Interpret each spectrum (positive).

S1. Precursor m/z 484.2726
picco 70.065: 8 C4H8N+
picco 72.081: 5 C4H10N+
picco 81.070: 5 C6H9+
picco 86.096: 13 C5H12N+
picco 95.085: 8 C7H11+
picco 107.086: 5 C8H11+
picco 109.101: 6 C8H13+
picco 110.071: 7
picco 119.086: 5 C9H11+
picco 121.101: 6 C9H13+
picco 126.022: 100 C2H8NO3S+
picco 131.086: 4 C10H11+
picco 133.101: 6 C10H13+
picco 135.117: 4 C10H15+
picco 145.101: 5 C11H13+
picco 147.117: 5 C11H15+
picco 157.101: 5 C12H13+
picco 159.117: 11 C12H15+
picco 161.132: 7 C12H17+
picco 173.133: 6 C13H17+
picco 185.132: 4 C14H17+
picco 199.148: 6 C15H19+
picco 206.118: 10 C12H16NO2+
picco 216.138: 13 C14H18NO+
picco 281.230: 10 C18H33S+
picco 295.241: 5 C22H31+
picco 299.236: 4 C21H31O+
picco 305.226: 9 C23H29+
picco 318.217: 6
picco 323.236: 21 C23H31O+
picco 324.240: 6
picco 341.247: 11 C23H33O2+
picco 448.252: 7 C25H38NO4S+ (2 H2O lost)
picco 466.262: 21 C25H40NO5S+ (H2O lost)
picco 467.266: 7
Interpretation: C25H42NO6S+; most likely C25H41NO6S as [M+H]+. No structure assigned. Likely class: Steroids and steroid derivatives. Confidence 0.80. Observed at 2.9 min.

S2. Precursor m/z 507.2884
picco 56.050: 3 C3H6N+
picco 70.065: 11 C4H8N+
picco 72.081: 7 C4H10N+
picco 81.071: 3 C6H9+
picco 84.045: 3 C4H6NO+
picco 84.081: 7 C5H10N+
picco 86.096: 23 C5H12N+
picco 95.086: 3 C7H11+
picco 102.056: 4 C4H8NO2+
picco 109.102: 3
picco 110.073: 3
picco 119.087: 4
picco 120.081: 8 C8H10N+
picco 121.102: 3
picco 126.022: 19 C2H8NO3S+
picco 128.071: 5 C6H10NO2+
picco 133.103: 3
picco 136.076: 5 C8H10NO+
picco 149.097: 3
picco 150.130: 3
picco 165.091: 7 C10H13O2+
picco 171.119: 3
picco 173.134: 3
picco 180.102: 7 C10H14NO2+
picco 197.136: 3 C12H21S+
picco 215.142: 5
picco 245.052: 5 C13H11NO2S+•
picco 301.158: 3 C14H25N2O3S+
picco 303.173: 3 C14H27N2O3S+
picco 364.263: 10 C25H34NO+
picco 365.273: 3
picco 382.274: 46 C25H36NO2+
picco 383.277: 12
picco 447.355: 3
picco 489.289: 5
picco 507.289: 100 C27H43N2O5S+ (precursor)
Interpretation: Ion formula C27H43N2O5S+; adduct and structure open. Another ion of the same compound would help confirm this. Confidence 0.92. Observed at 2.9 min.

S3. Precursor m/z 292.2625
picco 58.066: 16 C3H8N+
picco 91.054: 51 C7H7+
picco 92.058: 4
picco 151.112: 2 C10H15O+
picco 200.201: 25 C12H26NO+ (C7H8 lost)
picco 201.205: 4
picco 292.263: 100 C19H34NO+ (precursor)
Interpretation: C19H34NO+; most likely C19H34NO as [M]+. No structure assigned. Likely class: Benzene and substituted derivatives. Confidence 0.95. Observed at 3.4 min.
Candidates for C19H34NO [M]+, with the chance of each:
  C[N+](C)(CCCCCCCCCCO)Cc1ccccc1 (in silico): 0.22
  not listed: 0.78

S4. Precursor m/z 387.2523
picco 81.070: 19 C6H9+
picco 93.070: 14 C7H9+
picco 95.085: 19 C7H11+
picco 105.070: 13 C8H9+
picco 107.086: 22 C8H11+
picco 109.101: 11 C8H13+
picco 119.086: 13 C9H11+
picco 121.101: 14 C9H13+
picco 131.086: 9 C10H11+
picco 133.101: 16 C10H13+
picco 135.117: 19 C10H15+
picco 145.101: 19 C11H13+
picco 147.117: 21 C11H15+
picco 149.023: 43
picco 157.101: 15 C12H13+
picco 159.117: 24 C12H15+
picco 161.132: 15 C12H17+
picco 171.117: 9 C13H15+
picco 173.132: 10 C13H17+
picco 185.133: 10 C14H17+
picco 193.122: 9 C12H17O2+
picco 197.133: 9 C15H17+
picco 199.148: 14 C15H19+
picco 211.148: 11 C16H19+
picco 213.164: 16 C16H21+
picco 245.153: 10 C16H21O2+
picco 309.257: 17 C23H33+ (CH2O4 lost)
picco 319.242: 10
picco 335.236: 17
picco 337.252: 27
picco 353.247: 48
picco 354.251: 15
picco 355.263: 100
picco 371.258: 35
picco 372.261: 12
picco 373.274: 25
Interpretation: Level 3: related to the [M+H-H2O]+ ion of cholic acid, CC(CCC(=O)O)C1CCC2C3C(O)CC4CC(O)CCC4(C)C3CC(O)C12C, with -H4 (-4.0313 Da). Ion formula C24H35O4+. The scaffold is a hypothesis. Observed at 3.8 min.

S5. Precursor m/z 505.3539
picco 81.070: 57 C6H9+
picco 93.070: 41 C7H9+
picco 95.086: 98 C7H11+
picco 105.070: 29 C8H9+
picco 107.086: 84 C8H11+
picco 109.101: 62 C8H13+
picco 119.086: 80 C9H11+
picco 121.101: 85 C9H13+
picco 123.117: 27 C9H15+
picco 126.022: 86
picco 133.101: 59 C10H13+
picco 135.117: 100 C10H15+
picco 145.101: 37 C11H13+
picco 147.117: 66 C11H15+
picco 149.133: 43 C11H17+
picco 159.117: 41 C12H15+
picco 161.133: 78 C12H17+
picco 163.148: 49 C12H19+
picco 173.133: 55 C13H17+
picco 175.148: 73 C13H19+
picco 177.164: 21 C13H21+
picco 184.074: 21
picco 187.148: 60 C14H19+
picco 189.164: 95 C14H21+
picco 199.151: 22
picco 201.164: 72 C15H21+
picco 203.180: 40 C15H23+
picco 215.179: 44 C16H23+
picco 247.169: 78 C16H23O2+
picco 359.259: 24
picco 381.316: 31
picco 423.326: 68 C29H43O2+ (CH6O4 lost)
picco 424.329: 23
picco 441.337: 67 C29H45O3+ (CH2O2 + H2O lost)
picco 442.340: 24
picco 469.334: 24 C30H45O4+ (2 H2O lost)
Interpretation: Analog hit: a known compound | C=C(C)C1CCC2(C(=O)O)CCC3(C)C(CCC4C5(C)CCC(=O)C(C)(C)C5C(O)CC43C)C12 | [M+H]+ | delta +34.0055 | +H2O2. Formula C30H48O6, [M+H]+. The formula is firmer than the structure. Observed at 5.0 min.

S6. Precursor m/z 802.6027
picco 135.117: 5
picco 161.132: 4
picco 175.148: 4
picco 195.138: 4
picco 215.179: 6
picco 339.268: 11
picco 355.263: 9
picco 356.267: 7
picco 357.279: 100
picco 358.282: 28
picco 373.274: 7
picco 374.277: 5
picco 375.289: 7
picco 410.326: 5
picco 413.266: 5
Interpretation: No confident match or formula. Observed at 5.0 min.

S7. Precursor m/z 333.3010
picco 55.055: 26 C4H7+
picco 57.034: 84 C3H5O+
picco 57.070: 57 C4H9+
picco 67.055: 19 C5H7+
picco 69.070: 78 C5H9+
picco 71.086: 59 C5H11+
picco 75.044: 87 C3H7O2+
picco 81.070: 46 C6H9+
picco 83.086: 83 C6H11+
picco 85.101: 36 C6H13+
picco 89.060: 37
picco 91.055: 13 C7H7+
picco 93.055: 100 C3H9O3+
picco 93.070: 28 C7H9+
picco 95.086: 43 C7H11+
picco 97.101: 100 C7H13+
picco 105.070: 21 C8H9+
picco 107.086: 20 C8H11+
picco 109.101: 30 C8H13+
picco 111.117: 39 C8H15+
picco 119.086: 21 C9H11+
picco 121.103: 16
picco 123.118: 16
picco 125.134: 15
picco 133.087: 15
picco 133.101: 21 C10H13+
picco 135.118: 14
picco 147.119: 14
picco 149.098: 14
picco 151.114: 14
picco 201.167: 25
picco 271.209: 14
picco 287.204: 15
picco 299.200: 21
picco 315.201: 15
picco 317.210: 28
Interpretation: C19H41O4+; most likely C19H40O4 as [M+H]+. No structure assigned. Confidence 0.98. Observed at 5.1 min.
Candidates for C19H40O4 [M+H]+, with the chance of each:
  1-O-(1-hydroxyhexadecyl)-glycerol, CCCCCCCCCCCCCCCC(O)OCC(O)CO: 0.07
  1-O-(2R-hydroxy-hexadecyl)-glycerol, CCCCCCCCCCCCCCC(O)COCC(O)CO: 0.04
  not listed: 0.89

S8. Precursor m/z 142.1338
picco 56.050: 50 C3H6N+ (C4H10N2 lost)
picco 56.943: 11
picco 58.066: 21 C3H8N+ (C4H8N2 lost)
picco 59.061: 79 C2H7N2+ (C5H9N lost)
picco 60.045: 14
picco 70.065: 34 C4H8N+ (C3H8N2 lost)
picco 72.081: 38 C4H10N+ (C3H6N2 lost)
picco 72.937: 39
picco 73.076: 13 C3H9N2+ (C4H7N lost)
picco 83.060: 25 C4H7N2+ (C3H9N lost)
picco 84.045: 12
picco 84.081: 62 C5H10N+ (C2H6N2 lost)
picco 85.040: 13
picco 85.076: 14 C4H9N2+ (C3H7N lost)
picco 86.096: 22 C5H12N+ (C2H4N2 lost)
picco 88.039: 19
picco 90.948: 23
picco 95.060: 12
picco 96.056: 11
picco 97.076: 44 C5H9N2+ (C2H7N lost)
picco 98.060: 15
picco 98.072: 17 C4H8N3+ (C3H8 lost)
picco 98.096: 100 C6H12N+ (CH4N2 lost)
picco 99.092: 23 C5H11N2+ (C2H5N lost)
picco 100.050: 83
picco 100.076: 11
picco 100.087: 42 C4H10N3+ (C3H6 lost)
picco 101.071: 49
picco 111.092: 18 C6H11N2+ (CH5N lost)
picco 113.964: 88
picco 116.972: 32
picco 117.980: 11
picco 118.967: 48
picco 125.107: 52 C7H13N2+ (NH3 lost)
picco 131.974: 48
picco 142.134: 30 C7H16N3+ (precursor)
Interpretation: Ion formula C7H16N3+; adduct and structure open. Confidence 0.96. Observed at 7.3 min.

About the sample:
Organism: Mus musculus
MS platform: Q-Exactive
Preparation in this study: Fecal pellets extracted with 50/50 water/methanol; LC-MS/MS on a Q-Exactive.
Time: collection 9
Extract: 50/50 water/methanol
Material: feces
Setting: On counter
Latitude and longitude as deposited: 32.84 N, 117.26 W
Treatment: room air control
Cage: 12
Genotype: LDLR knockout
Medium: high-fat diet
Dose: 4 weeks
Data set: Mouse Fecal Metabolites
Keywords: Mouse, Fecal, Feces
